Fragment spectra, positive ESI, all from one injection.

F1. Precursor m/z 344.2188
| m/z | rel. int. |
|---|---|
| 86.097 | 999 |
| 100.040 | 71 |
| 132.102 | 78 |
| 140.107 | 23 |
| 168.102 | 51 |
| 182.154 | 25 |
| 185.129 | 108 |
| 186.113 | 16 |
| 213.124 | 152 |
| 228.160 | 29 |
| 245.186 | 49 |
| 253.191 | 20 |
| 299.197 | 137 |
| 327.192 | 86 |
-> C16H30N3O5+; most likely C16H29N3O5 as [M+H]+. No structure assigned. Eluted at 4.3 min.
Peak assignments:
86.097: C5H12N+
100.040: C4H6NO2+
132.102: C6H14NO2+
168.102: C9H14NO2+ (loss of C7H16N2O3)
185.129: C9H17N2O2+ (loss of C7H13NO3)
213.124: C10H17N2O3+ (loss of C6H13NO2)
245.186: C12H25N2O3+ (loss of C4H5NO2)
299.197: C15H27N2O4+ (loss of CH3NO)
327.192: C16H27N2O5+ (loss of NH3)

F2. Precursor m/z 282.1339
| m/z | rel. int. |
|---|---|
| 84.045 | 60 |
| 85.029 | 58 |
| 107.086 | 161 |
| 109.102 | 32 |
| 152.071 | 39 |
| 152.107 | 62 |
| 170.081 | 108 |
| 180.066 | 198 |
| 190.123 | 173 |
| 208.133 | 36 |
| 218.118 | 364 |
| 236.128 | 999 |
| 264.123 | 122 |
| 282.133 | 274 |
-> C14H20NO5+; most likely C14H19NO5 as [M+H]+. No structure assigned. Eluted at 4.4 min.
Peak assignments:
84.045: C4H6NO+ (loss of C10H14O4)
85.029: C4H5O2+ (loss of C10H15NO3)
107.086: C8H11+ (loss of C6H9NO5)
152.107: C9H14NO+ (loss of C5H6O4)
170.081: C8H12NO3+ (loss of C6H8O2)
180.066: C9H10NO3+ (loss of C5H10O2)
190.123: C12H16NO+ (loss of C2H4O4)
218.118: C13H16NO2+ (loss of CH2O2 + H2O)
236.128: C13H18NO3+ (loss of CH2O2)
264.123: C14H18NO4+ (loss of H2O)
282.133: C14H20NO5+ (precursor)

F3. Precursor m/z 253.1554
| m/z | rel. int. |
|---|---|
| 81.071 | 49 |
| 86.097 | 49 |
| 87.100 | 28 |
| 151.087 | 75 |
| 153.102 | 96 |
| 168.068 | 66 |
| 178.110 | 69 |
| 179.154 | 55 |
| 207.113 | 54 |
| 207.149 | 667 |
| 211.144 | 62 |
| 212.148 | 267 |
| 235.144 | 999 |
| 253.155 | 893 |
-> The ion is C13H21N2O3+. Eluted at 4.4 min.
Peak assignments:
81.071: C6H9+ (loss of C7H12N2O3)
86.097: C5H12N+ (loss of C8H9NO3)
151.087: C8H11N2O+ (loss of C5H10O2)
153.102: C8H13N2O+ (loss of C5H8O2)
179.154: C11H19N2+ (loss of C2H2O3)
207.113: C11H15N2O2+ (loss of C2H6O)
207.149: C12H19N2O+ (loss of CH2O2)
211.144: C11H19N2O2+ (loss of C2H2O)
235.144: C13H19N2O2+ (loss of H2O)
253.155: C13H21N2O3+ (precursor)

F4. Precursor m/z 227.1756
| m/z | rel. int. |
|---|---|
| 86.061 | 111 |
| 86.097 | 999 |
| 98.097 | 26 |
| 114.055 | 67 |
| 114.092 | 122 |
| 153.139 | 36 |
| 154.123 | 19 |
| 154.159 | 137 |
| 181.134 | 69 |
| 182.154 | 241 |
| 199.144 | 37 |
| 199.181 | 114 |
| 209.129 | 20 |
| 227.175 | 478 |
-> The ion is C12H23N2O2+. Eluted at 4.5 min.
Peak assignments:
86.061: C4H8NO+ (loss of C8H15NO)
86.097: C5H12N+ (loss of C7H11NO2)
114.055: C5H8NO2+ (loss of C7H15N)
114.092: C6H12NO+ (loss of C6H11NO)
154.159: C10H20N+ (loss of C2H3NO2)
181.134: C10H17N2O+ (loss of C2H6O)
182.154: C11H20NO+ (loss of CH3NO)
199.181: C11H23N2O+ (loss of CO)
227.175: C12H23N2O2+ (precursor)

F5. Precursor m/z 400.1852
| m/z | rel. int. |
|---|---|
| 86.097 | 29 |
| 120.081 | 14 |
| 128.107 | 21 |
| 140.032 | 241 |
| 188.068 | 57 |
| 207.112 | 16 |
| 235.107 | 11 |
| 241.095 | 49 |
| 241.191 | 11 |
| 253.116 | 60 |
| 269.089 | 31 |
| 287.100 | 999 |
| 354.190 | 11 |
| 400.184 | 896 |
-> C19H27N3NaO5+; most likely C19H27N3O5 as [M+Na]+. No structure assigned. Eluted at 4.3 min.
Peak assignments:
140.032: C4H7NNaO3+
188.068: C9H11NNaO2+
241.095: C12H14N2NaO2+ (loss of C7H13NO3)
253.116: C10H18N2NaO4+ (loss of C9H9NO)
287.100: C13H16N2NaO4+ (loss of C6H11NO)
400.184: C19H27N3NaO5+ (precursor)

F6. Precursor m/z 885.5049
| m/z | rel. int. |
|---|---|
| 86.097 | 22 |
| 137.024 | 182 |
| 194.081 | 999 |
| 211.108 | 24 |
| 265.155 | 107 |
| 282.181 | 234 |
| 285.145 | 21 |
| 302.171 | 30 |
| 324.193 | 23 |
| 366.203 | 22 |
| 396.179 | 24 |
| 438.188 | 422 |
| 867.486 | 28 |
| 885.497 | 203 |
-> Unassigned. Eluted at 4.8 min.

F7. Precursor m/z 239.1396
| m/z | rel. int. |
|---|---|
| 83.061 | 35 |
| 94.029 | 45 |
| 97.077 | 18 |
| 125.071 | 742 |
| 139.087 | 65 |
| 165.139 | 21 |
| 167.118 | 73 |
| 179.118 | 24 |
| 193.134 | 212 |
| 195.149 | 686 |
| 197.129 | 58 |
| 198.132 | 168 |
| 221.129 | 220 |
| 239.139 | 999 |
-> Tentative composition C12H19N2O3+. Eluted at 4.3 min.
Peak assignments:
83.061: C4H7N2+ (loss of C8H12O3)
94.029: C5H4NO+ (loss of C7H15NO2)
125.071: C6H9N2O+ (loss of C6H10O2)
139.087: C7H11N2O+ (loss of C5H8O2)
167.118: C9H15N2O+ (loss of C3H4O2)
193.134: C11H17N2O+ (loss of CH2O2)
195.149: C11H19N2O+ (loss of CO2)
197.129: C10H17N2O2+ (loss of C2H2O)
221.129: C12H17N2O2+ (loss of H2O)
239.139: C12H19N2O3+ (precursor)

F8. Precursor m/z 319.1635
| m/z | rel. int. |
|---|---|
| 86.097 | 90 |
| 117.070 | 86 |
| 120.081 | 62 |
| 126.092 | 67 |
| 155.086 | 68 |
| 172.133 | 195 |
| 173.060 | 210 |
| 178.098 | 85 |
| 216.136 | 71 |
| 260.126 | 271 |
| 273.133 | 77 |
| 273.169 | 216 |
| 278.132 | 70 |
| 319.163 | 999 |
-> The ion is C15H24N2NaO4+. This ion alone may not settle the call. Eluted at 4.8 min.
Peak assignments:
86.097: C5H12N+
117.070: C9H9+
120.081: C8H10N+ (loss of C7H14NNaO4)
126.092: C7H12NO+ (loss of C8H12NNaO3)
155.086: C12H11+ (loss of C3H13N2NaO4)
172.133: C9H18NO2+ (loss of C6H6NNaO2)
173.060: C11H9O2+ (loss of C4H15N2NaO2)
178.098: C11H14O2+•
216.136: C12H19NNaO+ (loss of C3H5NO3)
260.126: C13H19NNaO3+ (loss of C2H5NO)
319.163: C15H24N2NaO4+ (precursor)

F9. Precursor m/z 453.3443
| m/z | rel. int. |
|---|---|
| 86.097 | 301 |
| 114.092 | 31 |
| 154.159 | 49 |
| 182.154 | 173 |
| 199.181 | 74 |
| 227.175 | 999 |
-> The ion is C24H45N4O4+. Eluted at 4.3 min.
Peak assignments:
86.097: C5H12N+
154.159: C10H20N+
182.154: C11H20NO+
199.181: C11H23N2O+
227.175: C12H23N2O2+

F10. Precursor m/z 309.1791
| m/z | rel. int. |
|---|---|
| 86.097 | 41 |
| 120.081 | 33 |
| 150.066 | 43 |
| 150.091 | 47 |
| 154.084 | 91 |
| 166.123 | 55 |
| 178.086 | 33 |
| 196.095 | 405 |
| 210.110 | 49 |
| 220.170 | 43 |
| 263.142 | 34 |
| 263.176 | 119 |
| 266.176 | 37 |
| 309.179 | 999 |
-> C14H26N2NaO4+; most likely C14H26N2O4 as [M+Na]+. No structure assigned. Likely class: Carboxylic acids and derivatives. Eluted at 4.4 min.
Peak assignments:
86.097: C5H12N+
120.081: C8H10N+ (loss of C6H16NNaO4)
150.091: C9H12NO+ (loss of C5H14NNaO3)
154.084: C6H13NNaO2+ (loss of C8H13NO2)
166.123: C10H16NO+ (loss of C4H10NNaO3)
196.095: C8H15NNaO3+ (loss of C6H11NO)
210.110: C9H17NNaO3+ (loss of C5H9NO)
220.170: C14H22NO+ (loss of H4NNaO3)
309.179: C14H26N2NaO4+ (precursor)

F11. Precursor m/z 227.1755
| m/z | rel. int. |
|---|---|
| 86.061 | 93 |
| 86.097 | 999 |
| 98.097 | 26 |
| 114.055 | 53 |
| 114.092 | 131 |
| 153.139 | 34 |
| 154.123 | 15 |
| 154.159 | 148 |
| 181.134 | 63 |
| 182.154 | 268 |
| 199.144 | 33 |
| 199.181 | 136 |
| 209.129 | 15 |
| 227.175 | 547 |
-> The ion is C12H23N2O2+. Eluted at 4.4 min.
Peak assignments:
86.061: C4H8NO+ (loss of C8H15NO)
86.097: C5H12N+ (loss of C7H11NO2)
114.055: C5H8NO2+ (loss of C7H15N)
114.092: C6H12NO+ (loss of C6H11NO)
154.159: C10H20N+ (loss of C2H3NO2)
181.134: C10H17N2O+ (loss of C2H6O)
182.154: C11H20NO+ (loss of CH3NO)
199.181: C11H23N2O+ (loss of CO)
227.175: C12H23N2O2+ (precursor)

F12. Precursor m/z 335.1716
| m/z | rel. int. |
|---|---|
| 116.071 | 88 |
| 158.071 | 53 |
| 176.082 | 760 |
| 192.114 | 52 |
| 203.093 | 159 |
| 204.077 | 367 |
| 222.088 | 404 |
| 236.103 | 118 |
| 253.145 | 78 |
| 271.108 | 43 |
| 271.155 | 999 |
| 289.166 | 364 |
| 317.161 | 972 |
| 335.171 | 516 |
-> Ion C16H23N4O4+; neutral C16H22N4O4, RDBE 8; structure open. Eluted at 4.1 min.
Peak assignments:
116.071: C5H10NO2+
158.071: C9H8N3+ (loss of C7H15NO4)
176.082: C9H10N3O+ (loss of C7H13NO3)
192.114: C10H14N3O+ (loss of C6H9NO3)
203.093: C10H11N4O+ (loss of C6H12O3)
204.077: C10H10N3O2+ (loss of C6H13NO2)
222.088: C10H12N3O3+ (loss of C6H11NO)
236.103: C11H14N3O3+ (loss of C5H9NO)
271.108: C15H15N2O3+ (loss of CH8N2O)
271.155: C15H19N4O+ (loss of CH2O2 + H2O)
289.166: C15H21N4O2+ (loss of CH2O2)
317.161: C16H21N4O3+ (loss of H2O)
335.171: C16H23N4O4+ (precursor)

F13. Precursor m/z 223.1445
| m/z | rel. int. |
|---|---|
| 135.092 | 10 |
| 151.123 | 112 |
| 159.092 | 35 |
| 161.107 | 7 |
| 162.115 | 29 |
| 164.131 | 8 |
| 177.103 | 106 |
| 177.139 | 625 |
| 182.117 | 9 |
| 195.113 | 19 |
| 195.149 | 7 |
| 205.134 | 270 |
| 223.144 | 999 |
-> The ion is C12H19N2O2+. Eluted at 4.4 min.
Peak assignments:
151.123: C9H15N2+ (loss of C3H4O2)
159.092: C10H11N2+ (loss of C2H8O2)
177.103: C10H13N2O+ (loss of C2H6O)
177.139: C11H17N2+ (loss of CH2O2)
205.134: C12H17N2O+ (loss of H2O)
223.144: C12H19N2O2+ (precursor)

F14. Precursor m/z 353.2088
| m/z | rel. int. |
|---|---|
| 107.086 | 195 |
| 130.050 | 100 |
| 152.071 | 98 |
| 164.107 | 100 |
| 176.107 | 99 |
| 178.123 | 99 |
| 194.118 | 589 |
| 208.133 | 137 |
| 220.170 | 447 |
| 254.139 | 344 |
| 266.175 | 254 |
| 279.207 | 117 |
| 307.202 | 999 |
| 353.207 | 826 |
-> C18H29N2O5+; most likely C18H28N2O5 as [M+H]+. No structure assigned. Eluted at 4.2 min.
Peak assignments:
107.086: C8H11+
130.050: C5H8NO3+
152.071: C8H10NO2+
164.107: C10H14NO+ (loss of C8H15NO4)
176.107: C11H14NO+ (loss of C7H15NO4)
178.123: C11H16NO+ (loss of C7H13NO4)
194.118: C11H16NO2+ (loss of C7H13NO3)
208.133: C12H18NO2+ (loss of C6H11NO3)
220.170: C14H22NO+ (loss of C4H7NO4)
254.139: C13H20NO4+ (loss of C5H9NO)
266.175: C15H24NO3+ (loss of C3H5NO2)
279.207: C16H27N2O2+ (loss of C2H2O3)
307.202: C17H27N2O3+ (loss of CH2O2)
353.207: C18H29N2O5+ (precursor)

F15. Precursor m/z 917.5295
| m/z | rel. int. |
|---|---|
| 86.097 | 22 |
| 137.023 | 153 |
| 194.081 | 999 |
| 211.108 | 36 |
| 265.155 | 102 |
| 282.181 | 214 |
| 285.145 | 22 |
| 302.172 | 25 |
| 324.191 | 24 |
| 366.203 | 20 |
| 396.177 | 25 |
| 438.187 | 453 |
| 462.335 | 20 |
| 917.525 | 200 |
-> Unassigned. Eluted at 4.5 min.

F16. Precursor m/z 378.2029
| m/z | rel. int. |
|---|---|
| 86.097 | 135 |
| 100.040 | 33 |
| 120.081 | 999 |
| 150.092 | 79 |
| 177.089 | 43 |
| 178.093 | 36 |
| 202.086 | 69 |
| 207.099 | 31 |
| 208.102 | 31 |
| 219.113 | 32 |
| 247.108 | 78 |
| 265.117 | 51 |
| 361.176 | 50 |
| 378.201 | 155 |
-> C19H28N3O5+; most likely C19H27N3O5 as [M+H]+. No structure assigned. Eluted at 4.3 min.
Peak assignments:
86.097: C5H12N+
120.081: C8H10N+
150.092: C9H12NO+
202.086: C12H12NO2+ (loss of C7H16N2O3)
247.108: C13H15N2O3+ (loss of C6H13NO2)
361.176: C19H25N2O5+ (loss of NH3)
378.201: C19H28N3O5+ (precursor)

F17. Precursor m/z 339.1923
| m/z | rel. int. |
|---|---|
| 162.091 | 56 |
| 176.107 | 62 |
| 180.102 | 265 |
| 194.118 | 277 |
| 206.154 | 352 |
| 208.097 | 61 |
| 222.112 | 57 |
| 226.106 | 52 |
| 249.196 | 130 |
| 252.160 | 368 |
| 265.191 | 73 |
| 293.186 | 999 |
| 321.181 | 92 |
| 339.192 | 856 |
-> C17H27N2O5+; most likely C17H26N2O5 as [M+H]+. No structure assigned. Eluted at 4.2 min.
Peak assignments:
162.091: C10H12NO+ (loss of C7H15NO4)
176.107: C11H14NO+ (loss of C6H13NO4)
180.102: C10H14NO2+ (loss of C7H13NO3)
194.118: C11H16NO2+ (loss of C6H11NO3)
206.154: C13H20NO+ (loss of C4H7NO4)
208.097: C11H14NO3+ (loss of C6H13NO2)
222.112: C12H16NO3+ (loss of C5H11NO2)
249.196: C15H25N2O+ (loss of C2H2O4)
252.160: C14H22NO3+ (loss of C3H5NO2)
265.191: C15H25N2O2+ (loss of C2H2O3)
293.186: C16H25N2O3+ (loss of CH2O2)
321.181: C17H25N2O4+ (loss of H2O)
339.192: C17H27N2O5+ (precursor)

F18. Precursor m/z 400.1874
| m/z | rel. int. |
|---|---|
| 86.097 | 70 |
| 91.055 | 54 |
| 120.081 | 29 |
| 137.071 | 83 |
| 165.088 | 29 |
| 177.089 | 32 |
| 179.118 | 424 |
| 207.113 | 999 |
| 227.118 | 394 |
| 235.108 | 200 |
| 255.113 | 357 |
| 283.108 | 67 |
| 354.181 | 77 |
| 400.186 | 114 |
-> Tentative composition C21H26N3O5+. Eluted at 4.7 min.
Peak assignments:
86.097: C5H12N+
91.055: C7H7+
137.071: C7H9N2O+
179.118: C10H15N2O+
207.113: C11H15N2O2+ (loss of C10H11NO3)
227.118: C14H15N2O+ (loss of C7H11NO4)
235.108: C12H15N2O3+ (loss of C9H11NO2)
255.113: C15H15N2O2+ (loss of C6H11NO3)
283.108: C16H15N2O3+ (loss of C5H11NO2)
354.181: C20H24N3O3+ (loss of CH2O2)
400.186: C21H26N3O5+ (precursor)

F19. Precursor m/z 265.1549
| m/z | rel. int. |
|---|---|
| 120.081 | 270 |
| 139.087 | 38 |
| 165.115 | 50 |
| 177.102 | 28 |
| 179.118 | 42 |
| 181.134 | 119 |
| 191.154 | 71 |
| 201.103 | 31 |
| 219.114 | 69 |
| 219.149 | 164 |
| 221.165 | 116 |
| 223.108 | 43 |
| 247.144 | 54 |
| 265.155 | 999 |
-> The ion is C14H21N2O3+. Eluted at 4.7 min.
Peak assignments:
120.081: C8H10N+ (loss of C6H11NO3)
139.087: C7H11N2O+ (loss of C7H10O2)
165.115: C10H15NO+•
177.102: C10H13N2O+ (loss of C4H8O2)
179.118: C10H15N2O+ (loss of C4H6O2)
181.134: C10H17N2O+ (loss of C4H4O2)
191.154: C12H19N2+ (loss of C2H2O3)
201.103: C12H13N2O+ (loss of C2H8O2)
219.114: C12H15N2O2+ (loss of C2H6O)
219.149: C13H19N2O+ (loss of CH2O2)
221.165: C13H21N2O+ (loss of CO2)
223.108: C11H15N2O3+ (loss of C3H6)
247.144: C14H19N2O2+ (loss of H2O)
265.155: C14H21N2O3+ (precursor)

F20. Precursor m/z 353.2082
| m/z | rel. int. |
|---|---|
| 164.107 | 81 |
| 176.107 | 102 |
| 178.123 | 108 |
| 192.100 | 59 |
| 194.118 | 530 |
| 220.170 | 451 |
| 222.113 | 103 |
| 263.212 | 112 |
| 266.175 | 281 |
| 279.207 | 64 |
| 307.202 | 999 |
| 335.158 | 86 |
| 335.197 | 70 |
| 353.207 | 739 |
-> C18H29N2O5+; most likely C18H28N2O5 as [M+H]+. No structure assigned. Eluted at 4.4 min.
Peak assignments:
164.107: C10H14NO+ (loss of C8H15NO4)
176.107: C11H14NO+ (loss of C7H15NO4)
178.123: C11H16NO+ (loss of C7H13NO4)
194.118: C11H16NO2+ (loss of C7H13NO3)
220.170: C14H22NO+ (loss of C4H7NO4)
222.113: C12H16NO3+ (loss of C6H13NO2)
263.212: C16H27N2O+ (loss of C2H2O4)
266.175: C15H24NO3+ (loss of C3H5NO2)
279.207: C16H27N2O2+ (loss of C2H2O3)
307.202: C17H27N2O3+ (loss of CH2O2)
335.197: C18H27N2O4+ (loss of H2O)
353.207: C18H29N2O5+ (precursor)

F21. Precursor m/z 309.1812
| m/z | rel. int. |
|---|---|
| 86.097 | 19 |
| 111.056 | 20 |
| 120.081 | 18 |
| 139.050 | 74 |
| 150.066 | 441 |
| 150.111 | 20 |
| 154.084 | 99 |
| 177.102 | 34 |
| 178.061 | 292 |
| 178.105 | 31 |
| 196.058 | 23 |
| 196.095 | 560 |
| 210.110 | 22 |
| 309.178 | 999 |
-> Not annotated. Eluted at 4.3 min.

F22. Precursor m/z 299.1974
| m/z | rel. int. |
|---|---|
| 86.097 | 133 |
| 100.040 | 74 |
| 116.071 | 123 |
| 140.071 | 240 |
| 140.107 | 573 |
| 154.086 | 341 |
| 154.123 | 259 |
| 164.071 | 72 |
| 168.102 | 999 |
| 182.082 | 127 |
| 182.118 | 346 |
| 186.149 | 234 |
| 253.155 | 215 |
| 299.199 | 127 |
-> The ion is C15H27N2O4+. Likely class: Carboxylic acids and derivatives. Eluted at 4.4 min.
Peak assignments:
86.097: C5H12N+
100.040: C4H6NO2+ (loss of C11H21NO2)
116.071: C5H10NO2+ (loss of C10H17NO2)
140.071: C7H10NO2+ (loss of C8H17NO2)
140.107: C8H14NO+ (loss of C7H13NO3)
154.086: C8H12NO2+ (loss of C7H15NO2)
154.123: C9H16NO+ (loss of C6H11NO3)
164.071: C9H10NO2+ (loss of C6H17NO2)
168.102: C9H14NO2+ (loss of C6H13NO2)
182.082: C9H12NO3+ (loss of C6H15NO)
182.118: C10H16NO2+ (loss of C5H11NO2)
186.149: C10H20NO2+ (loss of C5H7NO2)
253.155: C13H21N2O3+ (loss of C2H6O)
299.199: C15H27N2O4+ (precursor)

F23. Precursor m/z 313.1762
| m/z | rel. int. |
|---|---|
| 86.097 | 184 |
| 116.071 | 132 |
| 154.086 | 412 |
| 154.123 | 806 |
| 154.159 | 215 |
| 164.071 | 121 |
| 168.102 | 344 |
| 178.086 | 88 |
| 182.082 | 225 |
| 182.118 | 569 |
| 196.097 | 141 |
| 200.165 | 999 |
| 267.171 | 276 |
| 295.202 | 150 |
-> C15H25N2O5+; most likely C15H24N2O5 as [M+H]+. No structure assigned. Likely class: Carboxylic acids and derivatives. Eluted at 4.7 min.
Peak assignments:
86.097: C5H12N+
116.071: C5H10NO2+ (loss of C10H15NO3)
154.086: C8H12NO2+ (loss of C7H13NO3)
154.123: C9H16NO+ (loss of C6H9NO4)
154.159: C10H20N+ (loss of C5H5NO5)
164.071: C9H10NO2+ (loss of C6H15NO3)
168.102: C9H14NO2+ (loss of C6H11NO3)
178.086: C10H12NO2+ (loss of C5H13NO3)
182.082: C9H12NO3+ (loss of C6H13NO2)
182.118: C10H16NO2+ (loss of C5H9NO3)
196.097: C10H14NO3+ (loss of C5H11NO2)
200.165: C11H22NO2+ (loss of C4H3NO3)
267.171: C14H23N2O3+ (loss of CH2O2)

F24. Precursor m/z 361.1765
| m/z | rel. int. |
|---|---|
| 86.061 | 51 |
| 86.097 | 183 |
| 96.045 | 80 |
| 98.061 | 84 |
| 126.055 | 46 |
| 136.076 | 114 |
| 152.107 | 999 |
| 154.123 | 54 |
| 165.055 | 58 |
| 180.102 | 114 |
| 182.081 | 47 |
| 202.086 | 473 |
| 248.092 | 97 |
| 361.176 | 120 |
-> The ion is C19H25N2O5+. Eluted at 4.4 min.
Peak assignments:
86.061: C4H8NO+
86.097: C5H12N+
96.045: C5H6NO+
98.061: C5H8NO+
126.055: C6H8NO2+
136.076: C8H10NO+
152.107: C9H14NO+
154.123: C9H16NO+
165.055: C9H9O3+ (loss of C10H16N2O2)
180.102: C10H14NO2+ (loss of C9H11NO3)
182.081: C9H12NO3+ (loss of C10H13NO2)
202.086: C12H12NO2+ (loss of C7H13NO3)
248.092: C13H14NO4+ (loss of C6H11NO)
361.176: C19H25N2O5+ (precursor)

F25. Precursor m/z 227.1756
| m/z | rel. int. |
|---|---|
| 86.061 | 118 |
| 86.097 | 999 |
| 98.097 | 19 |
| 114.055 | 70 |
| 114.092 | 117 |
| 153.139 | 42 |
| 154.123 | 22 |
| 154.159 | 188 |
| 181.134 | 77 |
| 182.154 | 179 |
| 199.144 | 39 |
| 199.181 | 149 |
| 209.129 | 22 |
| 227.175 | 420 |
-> The ion is C12H23N2O2+. Eluted at 4.1 min.
Peak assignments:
86.061: C4H8NO+ (loss of C8H15NO)
86.097: C5H12N+ (loss of C7H11NO2)
114.055: C5H8NO2+ (loss of C7H15N)
114.092: C6H12NO+ (loss of C6H11NO)
153.139: C9H17N2+ (loss of C3H6O2)
154.159: C10H20N+ (loss of C2H3NO2)
181.134: C10H17N2O+ (loss of C2H6O)
182.154: C11H20NO+ (loss of CH3NO)
199.181: C11H23N2O+ (loss of CO)
227.175: C12H23N2O2+ (precursor)

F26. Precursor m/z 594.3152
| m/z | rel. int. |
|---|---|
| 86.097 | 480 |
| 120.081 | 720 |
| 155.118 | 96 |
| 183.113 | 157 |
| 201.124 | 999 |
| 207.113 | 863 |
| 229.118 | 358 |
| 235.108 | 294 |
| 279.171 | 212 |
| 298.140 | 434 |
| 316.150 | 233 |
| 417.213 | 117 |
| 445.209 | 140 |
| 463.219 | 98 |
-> C28H44N5O9+; most likely C28H43N5O9 as [M+H]+. No structure assigned. Eluted at 4.2 min.
Peak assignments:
86.097: C5H12N+
120.081: C8H10N+
155.118: C8H15N2O+
183.113: C9H15N2O2+
201.124: C9H17N2O3+
207.113: C11H15N2O2+
229.118: C10H17N2O4+
235.108: C12H15N2O3+
279.171: C15H23N2O3+
298.140: C13H20N3O5+
316.150: C13H22N3O6+
445.209: C22H29N4O6+ (loss of C6H15NO3)
463.219: C22H31N4O7+ (loss of C6H13NO2)

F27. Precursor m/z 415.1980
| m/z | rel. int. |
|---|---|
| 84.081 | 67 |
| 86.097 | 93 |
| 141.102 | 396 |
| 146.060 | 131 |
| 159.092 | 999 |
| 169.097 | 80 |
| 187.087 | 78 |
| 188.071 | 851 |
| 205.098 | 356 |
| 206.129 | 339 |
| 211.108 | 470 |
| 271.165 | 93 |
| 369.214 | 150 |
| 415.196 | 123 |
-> C21H27N4O5+; most likely C21H26N4O5 as [M+H]+. No structure assigned. Eluted at 4.4 min.
Peak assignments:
84.081: C5H10N+
86.097: C5H12N+
141.102: C7H13N2O+
146.060: C9H8NO+
159.092: C10H11N2+
169.097: C8H13N2O2+
187.087: C11H11N2O+
188.071: C11H10NO2+
205.098: C11H13N2O2+
206.129: C11H16N3O+
211.108: C10H15N2O3+
271.165: C13H23N2O4+ (loss of C8H4N2O)
415.196: C21H27N4O5+ (precursor)
Ranked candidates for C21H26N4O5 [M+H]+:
CC(C)CC1NC(=O)C(CC(=O)NC(Cc2c[nH]c3ccccc23)C(=O)O)NC1=O (in silico) (0.13)
other (0.87)

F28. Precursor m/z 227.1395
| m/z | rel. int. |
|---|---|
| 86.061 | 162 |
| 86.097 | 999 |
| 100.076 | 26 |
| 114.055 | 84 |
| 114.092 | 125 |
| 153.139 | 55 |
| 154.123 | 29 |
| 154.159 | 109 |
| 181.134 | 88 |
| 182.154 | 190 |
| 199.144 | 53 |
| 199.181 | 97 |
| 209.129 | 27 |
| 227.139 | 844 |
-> The ion is C11H19N2O3+. Likely class: Carboxylic acids and derivatives. Eluted at 4.7 min.
Peak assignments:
86.061: C4H8NO+ (loss of C7H11NO2)
86.097: C5H12N+ (loss of C6H7NO3)
114.055: C5H8NO2+ (loss of C6H11NO)
114.092: C6H12NO+ (loss of C5H7NO2)
153.139: C9H17N2+ (loss of C2H2O3)
181.134: C10H17N2O+ (loss of CH2O2)
199.144: C10H19N2O2+ (loss of CO)
227.139: C11H19N2O3+ (precursor)

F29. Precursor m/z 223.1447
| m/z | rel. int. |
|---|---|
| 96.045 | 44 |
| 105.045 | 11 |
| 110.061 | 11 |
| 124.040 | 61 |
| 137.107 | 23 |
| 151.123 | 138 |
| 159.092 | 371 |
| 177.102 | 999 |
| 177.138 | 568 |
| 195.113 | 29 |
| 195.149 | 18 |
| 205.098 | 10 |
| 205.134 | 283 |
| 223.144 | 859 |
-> The ion is C12H19N2O2+. Eluted at 4.3 min.
Peak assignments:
96.045: C5H6NO+ (loss of C7H13NO)
124.040: C6H6NO2+ (loss of C6H13N)
151.123: C9H15N2+ (loss of C3H4O2)
159.092: C10H11N2+ (loss of C2H8O2)
177.102: C10H13N2O+ (loss of C2H6O)
177.138: C11H17N2+ (loss of CH2O2)
205.134: C12H17N2O+ (loss of H2O)
223.144: C12H19N2O2+ (precursor)

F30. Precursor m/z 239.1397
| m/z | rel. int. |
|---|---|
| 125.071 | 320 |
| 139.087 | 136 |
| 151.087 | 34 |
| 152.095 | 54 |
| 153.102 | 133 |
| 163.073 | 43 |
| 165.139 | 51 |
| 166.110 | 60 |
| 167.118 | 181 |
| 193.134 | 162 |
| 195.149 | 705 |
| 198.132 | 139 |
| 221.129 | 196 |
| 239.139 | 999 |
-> Tentative composition C12H19N2O3+. Eluted at 4.2 min.
Peak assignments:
125.071: C6H9N2O+ (loss of C6H10O2)
139.087: C7H11N2O+ (loss of C5H8O2)
151.087: C8H11N2O+ (loss of C4H8O2)
153.102: C8H13N2O+ (loss of C4H6O2)
165.139: C10H17N2+ (loss of C2H2O3)
167.118: C9H15N2O+ (loss of C3H4O2)
193.134: C11H17N2O+ (loss of CH2O2)
195.149: C11H19N2O+ (loss of CO2)
221.129: C12H17N2O2+ (loss of H2O)
239.139: C12H19N2O3+ (precursor)

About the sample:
Sample origin: Alteromonas
MS platform: Q Exactive
Sample metadata: extract: PPL SPE, not acidified; medium: iron-free medium; genotype: wild type
Study: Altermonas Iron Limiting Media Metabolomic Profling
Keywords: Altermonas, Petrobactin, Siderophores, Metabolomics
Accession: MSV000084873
